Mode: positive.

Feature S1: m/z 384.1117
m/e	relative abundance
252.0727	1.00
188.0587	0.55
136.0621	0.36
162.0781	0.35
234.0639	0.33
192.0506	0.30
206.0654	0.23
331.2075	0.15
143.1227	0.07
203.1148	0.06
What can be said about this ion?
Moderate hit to S-N6-succinyladenosine, O=C(O)CC(Nc1ncnc2c1ncn2C1OC(CO)C(O)C1O)C(=O)O; C14H17N5O8 as [M+H]+. The formula is firmer than the structure. Belongs to Purine nucleosides. Retention time: 2.4 min.
Annotated peaks: 136.0621 C5H6N5+; 162.0781 C7H8N5+; 188.0587 C10H8N2O2+•; 206.0654 C7H12NO6+; 252.0727 C9H10N5O4+

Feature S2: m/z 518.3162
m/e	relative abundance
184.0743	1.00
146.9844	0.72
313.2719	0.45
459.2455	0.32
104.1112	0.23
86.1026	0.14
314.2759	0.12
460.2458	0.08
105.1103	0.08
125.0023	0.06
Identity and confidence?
Composition C24H50NNaO7P+; not identified further. Class: Glycerophospholipids. Confidence 1.00. Retention time: 6.5 min.
Annotated peaks: 146.9844 C4H4O4P+; 313.2719 C19H37O3+; 459.2455 C21H41NaO7P+ (loss of C3H9N); 460.2458 C20H40NNaO7P+ (loss of C4H10)

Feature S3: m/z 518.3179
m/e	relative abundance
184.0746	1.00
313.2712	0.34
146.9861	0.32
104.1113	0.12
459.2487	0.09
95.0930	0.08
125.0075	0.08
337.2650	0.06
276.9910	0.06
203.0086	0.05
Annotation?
Composition C24H50NNaO7P+; not identified further. Class: Glycerophospholipids. Confidence 1.00. Retention time: 6.5 min.
Annotated peaks: 203.0086 C5H9NaO5P+; 459.2487 C21H41NaO7P+ (loss of C3H9N)

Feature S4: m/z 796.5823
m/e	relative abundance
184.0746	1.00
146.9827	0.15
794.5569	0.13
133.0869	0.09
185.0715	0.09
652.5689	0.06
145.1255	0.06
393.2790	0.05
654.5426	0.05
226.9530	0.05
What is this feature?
Ion formula probably C45H83NO8P+. Retention time: 9.2 min.

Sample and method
Mass spectrometer: maXis 4G
Run type: blank
Dataset: Bile acids gavage experiment
